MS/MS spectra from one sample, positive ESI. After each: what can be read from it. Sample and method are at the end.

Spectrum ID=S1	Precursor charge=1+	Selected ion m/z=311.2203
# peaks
• 81.0699(191) C6H9+
• 91.0541(139) C7H7+
• 95.0855(185) C7H11+
• 107.0853(140) C8H11+
• 119.0854(216) C9H11+
• 121.1010(225) C9H13+
• 131.0854(354) C10H11+
• 133.1010(301) C10H13+
• 145.1012(254) C11H13+
• 147.1167(175) C11H15+
• 149.0961(220) C10H13O+
• 157.1012(183) C12H13+
• 159.1164(173) C12H15+
• 171.1167(190) C13H15+
• 173.1325(189)
• 239.1791(217) C18H23+ loss of H8O4
• 257.1893(238) C18H25O+ loss of 3 H2O
• 275.2001(1000) C18H27O2+ loss of 2 H2O
ID: The ion is C18H31O4+. Class: Fatty Acyls. (p = 1.00). Observed at 329 s.

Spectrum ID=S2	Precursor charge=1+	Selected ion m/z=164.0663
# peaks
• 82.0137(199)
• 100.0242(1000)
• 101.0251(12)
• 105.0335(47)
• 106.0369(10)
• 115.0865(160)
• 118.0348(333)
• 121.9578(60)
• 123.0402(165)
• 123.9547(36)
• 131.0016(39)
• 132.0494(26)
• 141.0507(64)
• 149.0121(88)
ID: Not annotated. Observed at 339 s.

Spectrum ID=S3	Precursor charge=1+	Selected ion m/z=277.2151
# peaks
• 67.0543(228) C5H7+
• 79.0542(173) C6H7+
• 81.0698(343) C6H9+
• 93.0698(558) C7H9+
• 95.0854(208) C7H11+
• 107.0854(370) C8H11+
• 109.1012(116) C8H13+
• 111.0441(131) C6H7O2+
• 121.1011(684) C9H13+
• 133.1010(85) C10H13+
• 135.1167(513) C10H15+
• 137.0597(1000) C8H9O2+
• 147.1167(148) C11H15+
• 149.1326(167) C11H17+
• 161.1322(84) C12H17+
• 175.1476(89) C13H19+
• 193.0766(128)
• 277.2155(460) C18H29O2+ (precursor)
ID: The ion is C18H29O2+. Class: Fatty Acyls. (p = 1.00). Observed at 340 s.

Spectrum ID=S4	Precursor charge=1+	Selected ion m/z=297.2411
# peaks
• 67.0543(408) C5H7+
• 71.0855(185) C5H11+
• 81.0698(699) C6H9+
• 85.1011(840) C6H13+
• 95.0854(624) C7H11+
• 99.0803(242) C6H11O+
• 107.0853(192) C8H11+
• 109.1011(254) C8H13+
• 113.0959(1000) C7H13O+
• 121.1010(275) C9H13+
• 133.1010(390) C10H13+
• 135.1167(173) C10H15+
• 147.1166(206) C11H15+
• 149.1324(329) C11H17+
• 167.1428(176) C11H19O+
• 201.0717(411)
• 261.2203(212) C18H29O+ loss of 2 H2O
• 279.2337(285)
ID: The ion is C18H33O3+. Class: Fatty Acyls. (p = 1.00). Observed at 308 s.

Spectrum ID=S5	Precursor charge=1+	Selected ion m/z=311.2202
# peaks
• 67.0543(143) C5H7+
• 81.0699(247) C6H9+
• 83.0854(135) C6H11+
• 93.0698(139) C7H9+
• 95.0854(147) C7H11+
• 107.0854(157) C8H11+
• 109.1011(1000) C8H13+
• 121.1011(156) C9H13+
• 123.1167(548) C9H15+
• 125.0962(106) C8H13O+
• 131.0851(94) C10H11+
• 133.1011(338) C10H13+
• 135.1167(92) C10H15+
• 145.1010(82) C11H13+
• 149.0958(88) C10H13O+
• 187.1329(237) C10H19O3+
• 239.1791(93) C18H23+ loss of H8O4
• 275.2002(533) C18H27O2+ loss of 2 H2O
ID: The ion is C18H31O4+. (p = 1.00). Observed at 307 s.

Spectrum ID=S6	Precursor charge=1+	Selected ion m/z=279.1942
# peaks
• 67.0543(232) C5H7+
• 81.0698(317) C6H9+
• 93.0697(197) C7H9+
• 95.0854(237) C7H11+
• 107.0854(195) C8H11+
• 119.0853(180) C9H11+
• 121.1011(327) C9H13+
• 131.0853(199) C10H11+
• 133.1010(252) C10H13+
• 135.0802(331) C9H11O+
• 135.1166(202) C10H15+
• 145.1010(415) C11H13+
• 149.0959(517) C10H13O+
• 159.1166(221) C12H15+
• 163.1115(428) C11H15O+
• 225.1633(401) C17H21+ loss of 3 H2O
• 243.1739(324) C17H23O+ loss of 2 H2O
• 261.1844(1000) C17H25O2+ loss of H2O
ID: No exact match. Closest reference: FA 18:2;O3 ([M+H-2H2O]+ 293.2111), shifted by -14.0157 (-CH2). Ion formula C17H27O3+. The scaffold is a hypothesis. Observed at 310 s.

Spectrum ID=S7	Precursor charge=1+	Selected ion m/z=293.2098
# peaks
• 67.0544(153) C5H7+
• 81.0698(283) C6H9+
• 93.0699(163) C7H9+
• 95.0855(172) C7H11+
• 119.0855(182) C9H11+
• 121.1011(221) C9H13+
• 131.0855(178) C10H11+
• 133.1011(302) C10H13+
• 135.1167(163) C10H15+
• 145.1011(236) C11H13+
• 147.1167(185) C11H15+
• 149.0959(227) C10H13O+
• 159.1168(252) C12H15+
• 163.1116(198) C11H15O+
• 177.1274(158) C12H17O+
• 239.1793(177) C18H23+ loss of 3 H2O
• 257.1893(178) C18H25O+ loss of 2 H2O
• 275.2001(1000) C18H27O2+ loss of H2O
ID: The ion is C18H29O3+. (p = 0.99). Observed at 330 s.

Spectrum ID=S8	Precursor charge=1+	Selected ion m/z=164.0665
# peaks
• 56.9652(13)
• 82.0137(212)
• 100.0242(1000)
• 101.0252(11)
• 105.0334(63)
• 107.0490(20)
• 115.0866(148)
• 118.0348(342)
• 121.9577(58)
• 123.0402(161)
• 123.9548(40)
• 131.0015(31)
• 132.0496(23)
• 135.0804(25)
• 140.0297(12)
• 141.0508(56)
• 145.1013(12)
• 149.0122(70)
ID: No confident match or formula. Observed at 328 s.

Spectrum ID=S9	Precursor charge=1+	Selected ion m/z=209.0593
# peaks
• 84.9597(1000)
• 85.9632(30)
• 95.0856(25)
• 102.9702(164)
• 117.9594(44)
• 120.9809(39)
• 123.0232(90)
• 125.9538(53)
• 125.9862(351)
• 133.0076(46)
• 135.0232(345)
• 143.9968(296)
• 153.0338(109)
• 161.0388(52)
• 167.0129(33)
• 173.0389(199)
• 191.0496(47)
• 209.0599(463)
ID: Unassigned. Observed at 326 s.

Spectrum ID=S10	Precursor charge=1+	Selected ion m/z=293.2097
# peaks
• 67.0544(168) C5H7+
• 81.0698(247) C6H9+
• 91.0542(185) C7H7+
• 95.0855(210) C7H11+
• 107.0856(173) C8H11+
• 119.0856(273) C9H11+
• 121.1012(229) C9H13+
• 131.0855(207) C10H11+
• 133.1011(336) C10H13+
• 135.0803(160) C9H11O+
• 145.1012(235) C11H13+
• 147.1169(223) C11H15+
• 149.0961(246) C10H13O+
• 159.1172(175) C12H15+
• 163.1115(255) C11H15O+
• 257.1898(185) C18H25O+ loss of 2 H2O
• 275.2003(1000) C18H27O2+ loss of H2O
• 293.2107(176) C18H29O3+ (precursor)
ID: The ion is C18H29O3+. Class: Fatty Acyls. (p = 0.99). Observed at 316 s.
Possible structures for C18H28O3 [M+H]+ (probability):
- FA 18:4+1O, CCC=CCC1C(=O)C=CC1CCCCCCCC(=O)O (10%)
- 10-OPDA, CCC=CCC1C=CC(=O)C1CCCCCCCC(=O)O (4%)
- not listed (86%)

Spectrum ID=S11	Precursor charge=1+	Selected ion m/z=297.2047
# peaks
• 67.0543(413) C5H7+
• 81.0698(652) C6H9+
• 85.1011(580)
• 95.0854(610) C7H11+
• 109.1011(328) C8H13+
• 113.0960(727)
• 121.1010(375) C9H13+
• 131.0854(345) C10H11+
• 133.1012(543) C10H13+
• 145.1011(372) C11H13+
• 147.1165(279) C11H15+
• 149.0960(420) C10H13O+
• 149.1324(325) C11H17+
• 159.1167(311) C12H15+
• 201.0719(281)
• 225.1634(466) C17H21+ loss of H8O4
• 243.1738(370) C17H23O+ loss of 3 H2O
• 261.1845(1000) C17H25O2+ loss of 2 H2O
ID: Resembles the [M+H-H2O]+ spectrum of FA 18:2;O3 (m/z 311.2217); the precursor differs by -CH2. That gives C17H29O4+. The scaffold is a hypothesis. Observed at 310 s.

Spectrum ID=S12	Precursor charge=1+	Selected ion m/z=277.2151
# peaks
• 67.0542(287) C5H7+
• 69.0699(379) C5H9+
• 81.0699(445) C6H9+
• 93.0699(484) C7H9+
• 95.0855(496) C7H11+
• 107.0855(433) C8H11+
• 109.1010(375) C8H13+
• 119.0854(383) C9H11+
• 121.1011(1000) C9H13+
• 133.1010(328) C10H13+
• 135.1167(678) C10H15+
• 139.1118(333) C9H15O+
• 147.1168(310) C11H15+
• 149.1324(328) C11H17+
• 193.0762(785)
• 235.1687(312) C15H23O2+ loss of C3H6
• 259.2051(307) C18H27O+ loss of H2O
• 277.2158(870) C18H29O2+ (precursor)
ID: The ion is C18H29O2+. (p = 1.00). Observed at 303 s.

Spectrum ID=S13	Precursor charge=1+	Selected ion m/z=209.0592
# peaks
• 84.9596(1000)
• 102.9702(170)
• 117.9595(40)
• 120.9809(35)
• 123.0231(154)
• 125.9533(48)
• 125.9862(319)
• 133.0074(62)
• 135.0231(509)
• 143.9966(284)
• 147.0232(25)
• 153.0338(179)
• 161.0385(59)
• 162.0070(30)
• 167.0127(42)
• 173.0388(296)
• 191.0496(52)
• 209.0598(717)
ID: Unknown. Observed at 312 s.

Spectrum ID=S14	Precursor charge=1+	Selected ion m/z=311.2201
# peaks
• 57.0338(216) C3H5O+
• 67.0543(189) C5H7+
• 81.0699(436) C6H9+
• 95.0855(123) C7H11+
• 97.1012(79) C7H13+
• 107.0856(167) C8H11+
• 109.1011(254) C8H13+
• 119.0857(102) C9H11+
• 121.1011(141) C9H13+
• 123.1168(1000) C9H15+
• 125.0958(198) C8H13O+
• 133.1007(129) C10H13+
• 149.0963(103) C10H13O+
• 151.1116(101) C10H15O+
• 161.0962(90) C11H13O+
• 265.1792(480) C16H25O3+ loss of C2H6O
• 275.2002(419) C18H27O2+ loss of 2 H2O
• 293.2109(114) C18H29O3+ loss of H2O
ID: The ion is C18H31O4+. (p = 1.00). Observed at 313 s.

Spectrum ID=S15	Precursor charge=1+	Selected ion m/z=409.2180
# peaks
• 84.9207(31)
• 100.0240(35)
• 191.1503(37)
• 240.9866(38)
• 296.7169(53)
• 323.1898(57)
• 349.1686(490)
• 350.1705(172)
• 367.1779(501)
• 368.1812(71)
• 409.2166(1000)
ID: Not annotated. Observed at 316 s.

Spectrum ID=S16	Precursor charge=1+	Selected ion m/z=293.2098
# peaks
• 67.0543(432) C5H7+
• 69.0700(202) C5H9+
• 71.0492(225) C4H7O+
• 81.0698(861) C6H9+
• 93.0698(396) C7H9+
• 95.0854(774) C7H11+
• 107.0855(356) C8H11+
• 109.1011(711) C8H13+
• 119.0854(253) C9H11+
• 121.1011(553) C9H13+
• 123.1169(234) C9H15+
• 133.1009(386) C10H13+
• 135.1169(299) C10H15+
• 145.1012(195) C11H13+
• 153.0909(239) C9H13O2+
• 167.1068(198) C10H15O2+
• 275.1989(336)
• 293.2100(1000) C18H29O3+ (precursor)
ID: The ion is C18H29O3+. Class: Fatty Acyls. (p = 1.00). Observed at 347 s.

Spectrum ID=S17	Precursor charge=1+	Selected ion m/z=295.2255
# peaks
• 67.0543(399) C5H7+
• 69.0699(802) C5H9+
• 79.0543(320) C6H7+
• 81.0699(1000) C6H9+
• 93.0699(515) C7H9+
• 95.0855(687) C7H11+
• 99.0804(377) C6H11O+
• 107.0854(518) C8H11+
• 109.1014(425) C8H13+
• 121.1011(614) C9H13+
• 125.0960(522) C8H13O+
• 133.1013(322) C10H13+
• 135.1167(670) C10H15+
• 147.1170(504) C11H15+
• 149.1328(365) C11H17+
• 212.9761(467)
• 230.9855(362)
• 277.2159(642) C18H29O2+ loss of H2O
ID: The ion is C18H31O3+. (p = 1.00). Observed at 346 s.

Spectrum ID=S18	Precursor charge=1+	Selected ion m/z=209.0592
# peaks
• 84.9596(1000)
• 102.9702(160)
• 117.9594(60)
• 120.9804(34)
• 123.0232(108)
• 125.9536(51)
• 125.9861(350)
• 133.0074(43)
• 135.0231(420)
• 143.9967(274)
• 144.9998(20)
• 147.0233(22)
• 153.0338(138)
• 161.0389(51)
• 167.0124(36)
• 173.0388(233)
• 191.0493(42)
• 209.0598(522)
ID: Not annotated. Observed at 319 s.

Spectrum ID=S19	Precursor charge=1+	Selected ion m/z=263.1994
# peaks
• 67.0544(264) C5H7+
• 79.0543(161) C6H7+
• 81.0698(361) C6H9+
• 93.0700(335) C7H9+
• 95.0856(414) C7H11+
• 107.0855(350) C8H11+
• 109.1013(276) C8H13+
• 113.0712(119)
• 121.1011(1000) C9H13+
• 123.1165(117) C9H15+
• 133.1012(119) C10H13+
• 135.1168(497) C10H15+
• 147.1168(115) C11H15+
• 149.1327(143) C11H17+
• 179.0157(797)
• 223.0058(151)
• 245.2258(251)
• 263.2004(379) C17H27O2+ (precursor)
ID: The ion is C17H27O2+. (p = 0.99). Observed at 343 s.

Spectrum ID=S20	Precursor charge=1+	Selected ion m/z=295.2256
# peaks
• 81.0700(414) C6H9+
• 83.0856(267) C6H11+
• 93.0697(290) C7H9+
• 95.0855(310) C7H11+
• 107.0852(282) C8H11+
• 109.1013(251) C8H13+
• 121.1011(722) C9H13+
• 123.0439(306) C7H7O2+
• 135.1166(671) C10H15+
• 137.0602(249) C8H9O2+
• 147.1165(353) C11H15+
• 149.1325(316) C11H17+
• 151.1119(335) C10H15O+
• 161.1330(253) C12H17+
• 212.9760(262)
• 230.9867(247)
• 259.2046(313) C18H27O+ loss of 2 H2O
• 277.2160(1000) C18H29O2+ loss of H2O
ID: The ion is C18H31O3+. (p = 1.00). Observed at 336 s.

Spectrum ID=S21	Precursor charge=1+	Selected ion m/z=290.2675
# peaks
• 56.0498(32) C3H6N+
• 57.0701(20) C4H9+
• 58.0654(43) C3H8N+
• 60.0447(12)
• 71.0856(13)
• 74.0600(52) C3H8NO+
• 85.1012(7)
• 86.0600(15) C4H8NO+
• 88.0756(26) C4H10NO+
• 104.0704(8)
• 118.0861(25) C5H12NO2+
• 122.0810(102) C4H12NO3+
• 149.0118(21)
• 177.0068(22)
• 193.0761(10)
• 242.2474(345) C15H32NO+ loss of CH4O2
• 272.2577(24) C16H34NO2+ loss of H2O
• 290.2685(1000) C16H36NO3+ (precursor)
ID: C16H36NO3+; most likely C16H35NO3 as [M+H]+. No structure assigned. Class: Organonitrogen compounds. (p = 0.89). Observed at 320 s.
Possible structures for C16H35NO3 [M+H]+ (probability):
- N,N-bis(2-hydroxyethyl)dodecan-1-amine oxide, CCCCCCCCCCCC[N+]([O-])(CCO)CCO (49%)
- not listed (51%)

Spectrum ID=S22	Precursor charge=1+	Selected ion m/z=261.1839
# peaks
• 81.0697(103) C6H9+
• 91.0542(172) C7H7+
• 93.0698(102) C7H9+
• 95.0854(109) C7H11+
• 119.0855(239) C9H11+
• 121.1011(186) C9H13+
• 131.0856(145) C10H11+
• 133.1011(281) C10H13+
• 135.0802(129) C9H11O+
• 145.1012(188) C11H13+
• 147.1163(121) C11H15+
• 149.0960(297) C10H13O+
• 159.1168(98) C12H15+
• 163.1118(105) C11H15O+ loss of C6H10O
• 215.1790(124) C16H23+ loss of CH2O2
• 225.1634(311) C17H21+ loss of 2 H2O
• 243.1741(344) C17H23O+ loss of H2O
• 261.1846(1000) C17H25O2+ (precursor)
ID: The ion is C17H25O2+. (p = 1.00). Observed at 337 s.

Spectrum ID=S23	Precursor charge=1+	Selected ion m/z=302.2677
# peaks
• 57.0703(15) C4H9+
• 71.0856(15) C5H11+
• 73.0284(91) C3H5O2+
• 85.1012(7)
• 88.0756(50) C4H10NO+
• 102.0548(29) C4H8NO2+
• 102.0912(20) C5H12NO+
• 134.0808(8)
• 188.9334(6)
• 212.2371(8)
• 230.2475(113) C14H32NO+ loss of C3H4O2
• 230.9433(6)
• 240.2318(20) C15H30NO+ loss of C2H6O2
• 256.2631(251) C16H34NO+ loss of CH2O2
• 260.9547(6)
• 261.1088(7)
• 284.2575(22) C17H34NO2+ loss of H2O
• 302.2686(1000) C17H36NO3+ (precursor)
ID: C17H36NO3+; most likely C17H35NO3 as [M+H]+. No structure assigned. (p = 0.74). Observed at 330 s.

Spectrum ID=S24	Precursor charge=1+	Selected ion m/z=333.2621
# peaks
• 67.0543(619) C5H7+
• 81.0699(979) C6H9+
• 85.1010(542) C6H13+
• 95.0854(1000) C7H11+
• 97.0646(405) C6H9O+
• 109.0649(359) C7H9O+
• 109.1012(533) C8H13+
• 113.0960(889) C7H13O+
• 121.1010(347) C9H13+
• 123.1170(271) C9H15+
• 133.1010(385) C10H13+
• 137.1324(486) C10H17+
• 147.1166(332) C11H15+
• 149.1324(567) C11H17+
• 173.1320(291) C13H17+
• 243.2107(309) C18H27+ loss of H10O5
• 261.2209(341) C18H29O+ loss of H8O4
• 279.2317(915) C18H31O2+ loss of 3 H2O
ID: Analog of FA 18:1;O2; mass difference +18.0106, +H2O. That gives C18H37O5+. Likely change: water added: a hydrated form, or a less dehydrated ion of the same compound. The scaffold is a hypothesis. Observed at 311 s.

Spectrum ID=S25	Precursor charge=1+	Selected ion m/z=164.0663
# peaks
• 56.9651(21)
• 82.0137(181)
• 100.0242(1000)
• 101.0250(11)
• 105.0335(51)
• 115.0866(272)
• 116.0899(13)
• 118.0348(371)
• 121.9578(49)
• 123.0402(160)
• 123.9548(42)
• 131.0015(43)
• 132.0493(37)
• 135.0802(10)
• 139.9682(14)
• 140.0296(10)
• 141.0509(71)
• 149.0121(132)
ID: Unassigned. Observed at 333 s.

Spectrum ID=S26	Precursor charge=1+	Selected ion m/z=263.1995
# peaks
• 67.0543(323) C5H7+
• 79.0542(259) C6H7+
• 81.0698(368) C6H9+
• 93.0698(763) C7H9+
• 95.0854(293) C7H11+
• 105.0699(125) C8H9+
• 107.0854(679) C8H11+
• 109.1011(124) C8H13+
• 121.1011(1000) C9H13+
• 133.1010(206) C10H13+
• 135.1167(753) C10H15+
• 147.1168(232) C11H15+
• 149.1324(249) C11H17+
• 161.1323(171) C12H17+
• 179.0153(148)
• 227.1792(185) C17H23+ loss of 2 H2O
• 245.1898(271) C17H25O+ loss of H2O
• 263.2002(900) C17H27O2+ (precursor)
ID: The ion is C17H27O2+. (p = 1.00). Observed at 319 s.

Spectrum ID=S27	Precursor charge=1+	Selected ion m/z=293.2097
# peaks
• 67.0545(245) C5H7+
• 81.0699(425) C6H9+
• 91.0542(270) C7H7+
• 93.0699(316) C7H9+
• 95.0855(390) C7H11+
• 119.0856(259) C9H11+
• 121.1016(355) C9H13+
• 133.1009(424) C10H13+
• 135.1168(283) C10H15+
• 137.0595(335) C8H9O2+
• 145.1009(303) C11H13+
• 147.1164(318) C11H15+
• 149.0962(312) C10H13O+
• 159.1163(320) C12H15+
• 163.1119(298) C11H15O+
• 239.1794(241) C18H23+ loss of 3 H2O
• 275.2003(1000) C18H27O2+ loss of H2O
• 293.2115(270) C18H29O3+ (precursor)
ID: The ion is C18H29O3+. Class: Fatty Acyls. (p = 0.99). Observed at 324 s.
Possible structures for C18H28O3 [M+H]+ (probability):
- FA 18:4+1O, CCC=CCC1C(=O)C=CC1CCCCCCCC(=O)O (10%)
- not listed (90%)

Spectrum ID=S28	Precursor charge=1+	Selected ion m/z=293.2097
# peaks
• 67.0544(185) C5H7+
• 81.0700(326) C6H9+
• 83.0854(134) C6H11+
• 93.0699(173) C7H9+
• 95.0855(297) C7H11+
• 107.0852(255) C8H11+
• 109.1011(1000) C8H13+
• 121.1012(245) C9H13+
• 123.0804(155) C8H11O+
• 123.1166(285) C9H15+
• 131.0853(131) C10H11+
• 133.1010(239) C10H13+
• 135.1169(145) C10H15+
• 145.1013(110) C11H13+
• 147.1168(144) C11H15+
• 149.0963(124) C10H13O+
• 187.1331(112) C10H19O3+
• 275.2000(478) C18H27O2+ loss of H2O
ID: The ion is C18H29O3+. Class: Fatty Acyls. (p = 1.00). Observed at 308 s.

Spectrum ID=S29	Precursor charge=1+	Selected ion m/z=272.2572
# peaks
• 57.0702(45) C4H9+
• 58.0654(84) C3H8N+
• 71.0856(21) C5H11+
• 85.1011(12) C6H13+
• 87.0438(11) C4H7O2+
• 100.0755(6)
• 104.0705(211) C4H10NO2+
• 113.0710(29)
• 188.0237(5)
• 212.2366(18) C14H30N+ loss of C2H4O2
• 230.2477(105) C14H32NO+ loss of C2H2O
• 231.0538(17)
• 231.2508(36)
• 232.0140(9)
• 254.2482(33) C16H32NO+ loss of H2O
• 272.2579(1000) C16H34NO2+ (precursor)
ID: The ion is C16H34NO2+. (p = 0.99). Observed at 340 s.
Possible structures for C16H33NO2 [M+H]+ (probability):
- N-dodecyl-N-(2-hydroxyethyl)acetamide, CCCCCCCCCCCCN(CCO)C(C)=O (7%)
- 2-(Dodecyldimethylammonio)acetate, CCCCCCCCCCCC[N+](C)(C)CC(=O)[O-] (6%)
- not listed (87%)

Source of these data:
Sample origin: Varecia variegata
Instrument: Q Exactive
Material: feces
Method: LC-MS/MS, Q Exactive, DDA
Extract: 50% methanol
Study: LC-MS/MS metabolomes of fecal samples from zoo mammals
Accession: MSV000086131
